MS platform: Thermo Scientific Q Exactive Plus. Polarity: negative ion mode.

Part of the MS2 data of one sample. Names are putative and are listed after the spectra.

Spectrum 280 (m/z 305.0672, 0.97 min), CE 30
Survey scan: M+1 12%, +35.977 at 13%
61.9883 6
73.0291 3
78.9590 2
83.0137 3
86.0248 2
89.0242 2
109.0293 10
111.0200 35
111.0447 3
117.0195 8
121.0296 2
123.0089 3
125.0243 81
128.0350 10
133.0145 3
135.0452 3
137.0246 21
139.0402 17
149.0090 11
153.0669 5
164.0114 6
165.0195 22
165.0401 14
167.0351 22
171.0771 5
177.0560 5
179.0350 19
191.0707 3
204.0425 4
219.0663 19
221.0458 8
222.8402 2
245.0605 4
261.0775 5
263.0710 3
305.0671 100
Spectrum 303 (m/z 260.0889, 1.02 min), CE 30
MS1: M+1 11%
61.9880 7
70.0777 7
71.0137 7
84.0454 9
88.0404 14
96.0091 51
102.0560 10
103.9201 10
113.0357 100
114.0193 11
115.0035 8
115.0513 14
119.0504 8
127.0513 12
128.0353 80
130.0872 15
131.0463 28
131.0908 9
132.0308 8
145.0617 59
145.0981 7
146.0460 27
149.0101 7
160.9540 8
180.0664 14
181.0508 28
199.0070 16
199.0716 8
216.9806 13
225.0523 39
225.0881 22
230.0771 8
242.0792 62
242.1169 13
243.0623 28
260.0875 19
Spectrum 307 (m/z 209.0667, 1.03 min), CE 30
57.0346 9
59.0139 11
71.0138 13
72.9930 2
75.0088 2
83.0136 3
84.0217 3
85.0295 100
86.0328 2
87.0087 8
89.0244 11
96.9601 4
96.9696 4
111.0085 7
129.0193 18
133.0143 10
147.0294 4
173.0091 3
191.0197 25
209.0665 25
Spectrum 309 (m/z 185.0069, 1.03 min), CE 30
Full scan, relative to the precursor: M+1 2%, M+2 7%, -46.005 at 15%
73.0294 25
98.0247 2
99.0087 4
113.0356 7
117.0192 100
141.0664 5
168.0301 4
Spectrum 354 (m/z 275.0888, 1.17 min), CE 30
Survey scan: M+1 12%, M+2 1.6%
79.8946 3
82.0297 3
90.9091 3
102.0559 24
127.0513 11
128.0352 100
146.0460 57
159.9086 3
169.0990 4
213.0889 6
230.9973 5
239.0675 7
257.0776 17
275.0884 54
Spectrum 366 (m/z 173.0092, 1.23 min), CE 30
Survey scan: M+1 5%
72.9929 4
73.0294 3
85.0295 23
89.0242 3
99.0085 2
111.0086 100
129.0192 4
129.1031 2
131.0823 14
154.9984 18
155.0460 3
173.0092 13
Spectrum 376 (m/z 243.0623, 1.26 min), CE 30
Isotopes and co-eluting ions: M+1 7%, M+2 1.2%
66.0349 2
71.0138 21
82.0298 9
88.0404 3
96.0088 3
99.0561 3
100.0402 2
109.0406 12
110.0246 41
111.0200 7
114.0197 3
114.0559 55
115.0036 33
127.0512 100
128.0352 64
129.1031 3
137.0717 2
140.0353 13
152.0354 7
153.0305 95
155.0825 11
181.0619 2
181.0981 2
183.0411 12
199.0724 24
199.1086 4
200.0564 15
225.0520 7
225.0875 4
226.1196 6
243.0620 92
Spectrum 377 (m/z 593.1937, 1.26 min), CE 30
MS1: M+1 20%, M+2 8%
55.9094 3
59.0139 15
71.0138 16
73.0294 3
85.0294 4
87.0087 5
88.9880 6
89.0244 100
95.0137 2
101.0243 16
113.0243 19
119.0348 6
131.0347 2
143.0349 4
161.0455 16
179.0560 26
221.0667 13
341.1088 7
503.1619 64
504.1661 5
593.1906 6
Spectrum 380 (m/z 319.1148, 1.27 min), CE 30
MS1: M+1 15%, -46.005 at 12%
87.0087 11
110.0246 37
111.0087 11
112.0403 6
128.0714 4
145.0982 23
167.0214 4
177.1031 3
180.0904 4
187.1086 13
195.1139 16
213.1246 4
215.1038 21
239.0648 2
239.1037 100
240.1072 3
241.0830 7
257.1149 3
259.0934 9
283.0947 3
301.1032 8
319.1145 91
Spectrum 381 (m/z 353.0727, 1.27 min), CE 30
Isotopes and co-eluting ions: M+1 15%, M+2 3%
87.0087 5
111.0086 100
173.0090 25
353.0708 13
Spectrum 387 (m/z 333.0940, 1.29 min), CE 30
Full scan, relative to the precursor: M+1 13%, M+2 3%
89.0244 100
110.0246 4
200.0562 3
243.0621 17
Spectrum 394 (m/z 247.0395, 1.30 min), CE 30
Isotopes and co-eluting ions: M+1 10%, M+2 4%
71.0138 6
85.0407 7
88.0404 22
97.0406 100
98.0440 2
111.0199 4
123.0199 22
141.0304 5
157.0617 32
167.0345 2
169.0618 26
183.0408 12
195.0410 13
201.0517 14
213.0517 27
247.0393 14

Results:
280 (305.0672): Epigallocatechin, Oc1cc(O)c2c(c1)OC(c1cc(O)c(O)c(O)c1)C(O)C2 or a close isomer (C15H14O7, [M-H]-).
Structure candidates for C15H14O7 [M-H]-, most likely first: Epigallocatechin, Oc1cc(O)c2c(c1)OC(c1cc(O)c(O)c(O)c1)C(O)C2, p=0.39; something else, p=0.61
Annotated peaks: 305.0671 C15H13O7- (precursor); 261.0775 C14H13O5- (loss of CO2); 221.0458 C11H9O5- (loss of C4H4O2); 219.0663 C12H11O4- (loss of C3H2O3); 191.0707 C11H11O3-; 179.0350 C9H7O4-; 177.0560 C10H9O3-; 167.0351 C8H7O4-; 165.0195 C8H5O4-; 149.0090 C4H5O6-; 139.0402 C7H7O3-; 137.0246 C7H5O3-; 125.0243 C6H5O3-; 117.0195 C4H5O4-; 109.0293 C6H5O2-
303 (260.0889): Likely formula C9H15N3O6 ([M-H]-, ion C9H14N3O6-).
Structure candidates for C9H15N3O6 [M-H]-, most likely first: Asn-Glu, NC(=O)CC(N)C(=O)NC(CCC(=O)O)C(=O)O, p=0.18; aspartylglutamine, NC(=O)CCC(NC(=O)C(N)CC(=O)O)C(=O)O, p=0.07; Aspartyl-Gamma-glutamate, NC(CCC(=O)NC(=O)C(N)CC(=O)O)C(=O)O, p=0.04; something else, p=0.71
Annotated peaks: 260.0875 C9H14N3O6- (precursor); 243.0623 C9H11N2O6- (loss of NH3); 225.0523 C9H9N2O5- (loss of H2O + NH3); 199.0716 C8H11N2O4- (loss of CH3NO2); 149.0101 C4H5O6-; 146.0460 C5H8NO4-; 145.0981 C6H13N2O2-; 145.0617 C5H9N2O3-; 132.0308 C4H6NO4-; 131.0463 C4H7N2O3-; 130.0872 C6H12NO2-; 128.0353 C5H6NO3-; 127.0513 C5H7N2O2-; 119.0504 C8H7O-; 115.0513 C4H7N2O2-; 115.0035 C4H3O4-; 114.0193 C4H4NO3-; 113.0357 C4H5N2O2-; 102.0560 C4H8NO2-; 96.0091 C4H2NO2-; 88.0404 C3H6NO2-; 84.0454 C4H6NO-; 71.0137 C3H3O2-
307 (209.0667): Ion formula C7H13O7-; adduct and structure open.
Annotated peaks: 209.0665 C7H13O7- (precursor); 147.0294 C5H7O5- (loss of C2H6O2); 133.0143 C4H5O5- (loss of C3H8O2); 129.0193 C5H5O4- (loss of C2H8O3); 111.0085 C5H3O3- (loss of C2H10O4); 89.0244 C3H5O3-; 87.0087 C3H3O3-; 85.0295 C4H5O2-; 71.0138 C3H3O2-; 59.0139 C2H3O2-; 57.0346 C3H5O-
309 (185.0069): Ion formula C5H6NaO6-; adduct and structure open. Another ion of the same compound would help confirm this.
Annotated peaks: 117.0192 C4H5O4- (loss of CHNaO2); 73.0294 C3H5O2-
354 (275.0888): Ion formula C10H15N2O7-; adduct and structure open. Likely class: Carboxylic acids and derivatives.
Annotated peaks: 275.0884 C10H15N2O7- (precursor); 257.0776 C10H13N2O6- (loss of H2O); 239.0675 C10H11N2O5- (loss of 2 H2O); 213.0889 C9H13N2O4- (loss of CH2O3); 169.0990 C8H13N2O2-; 146.0460 C5H8NO4-; 128.0352 C5H6NO3-; 127.0513 C5H7N2O2-; 102.0559 C4H8NO2-
366 (173.0092): Ion formula C6H5O6-; adduct and structure open.
Annotated peaks: 173.0092 C6H5O6- (precursor); 129.0192 C5H5O4- (loss of CO2); 111.0086 C5H3O3- (loss of CH2O3); 85.0295 C4H5O2- (loss of C2O4); 72.9929 C2HO3-
376 (243.0623): Ion formula C9H11N2O6-; adduct and structure open. Co-elutes with 387, which gives this ion as a fragment: possibly formed in the source.
Annotated peaks: 243.0620 C9H11N2O6- (precursor); 225.0520 C9H9N2O5- (loss of H2O); 200.0564 C8H10NO5- (loss of HNCO); 199.0724 C8H11N2O4- (loss of CO2); 183.0411 C7H7N2O4- (loss of C2H4O2); 155.0825 C7H11N2O2- (loss of C2O4); 153.0305 C6H5N2O3- (loss of C3H6O3); 152.0354 C7H6NO3- (loss of C2H5NO3); 140.0353 C6H6NO3-; 128.0352 C5H6NO3-; 127.0512 C5H7N2O2-; 115.0036 C4H3O4-; 114.0559 C5H8NO2-; 111.0200 C4H3N2O2-; 110.0246 C5H4NO2-; 109.0406 C5H5N2O-; 82.0298 C4H4NO-; 71.0138 C3H3O2-
377 (593.1937): Ion formula C21H37O19-; adduct and structure open.
Annotated peaks: 593.1906 C21H37O19- (precursor); 503.1619 C18H31O16- (loss of C3H6O3); 341.1088 C12H21O11-; 221.0667 C8H13O7-; 179.0560 C6H11O6-; 161.0455 C6H9O5-; 119.0348 C4H7O4-; 113.0243 C5H5O3-; 101.0243 C4H5O3-; 89.0244 C3H5O3-; 88.9880 C2HO4-; 87.0087 C3H3O3-; 71.0138 C3H3O2-; 59.0139 C2H3O2-
380 (319.1148): Ion formula C12H19N2O8-; adduct and structure open. Likely class: Carboxylic acids and derivatives.
Annotated peaks: 319.1145 C12H19N2O8- (precursor); 301.1032 C12H17N2O7- (loss of H2O); 259.0934 C10H15N2O6- (loss of C2H4O2); 241.0830 C10H13N2O5- (loss of C2H6O3); 239.1037 C11H15N2O4- (loss of CH4O4); 215.1038 C9H15N2O4-; 195.1139 C10H15N2O2-; 187.1086 C8H15N2O3-; 145.0982 C6H13N2O2-; 112.0403 C5H6NO2-; 111.0087 C5H3O3-; 110.0246 C5H4NO2-; 87.0087 C3H3O3-
381 (353.0727): Likely formula C12H18O12 ([M-H]-, ion C12H17O12-).
Annotated peaks: 353.0708 C12H17O12- (precursor); 173.0090 C6H5O6-; 111.0086 C5H3O3-; 87.0087 C3H3O3-
387 (333.0940): Best ion formula, uncertain: C12H17N2O9-.
Annotated peaks: 243.0621 C9H11N2O6- (loss of C3H6O3); 89.0244 C3H5O3-
394 (247.0395): Likely formula C8H12N2O5S ([M-H]-, ion C8H11N2O5S-).
Structure candidates for C8H12N2O5S [M-H]-, most likely first: 2-(1,3-thiazolidine-4-carbonylamino)butanedioic acid, O=C(O)CC(NC(=O)C1CSCN1)C(=O)O, p=0.40; O=C(O)CCNC(=O)C1CSC(C(=O)O)N1 (in silico), p=0.07; something else, p=0.53
Annotated peaks: 247.0393 C8H11N2O5S- (precursor); 213.0517 C8H9N2O5- (loss of H2S); 201.0517 C7H9N2O5- (loss of CH2S); 195.0410 C8H7N2O4- (loss of H4OS); 183.0408 C7H7N2O4- (loss of CH4OS); 169.0618 C7H9N2O3- (loss of CH2O2S); 157.0617 C6H9N2O3- (loss of C2H2O2S); 141.0304 C5H5N2O3-; 123.0199 C5H3N2O2-; 111.0199 C4H3N2O2-; 97.0406 C4H5N2O-; 88.0404 C3H6NO2-; 85.0407 C3H5N2O-; 71.0138 C3H3O2-
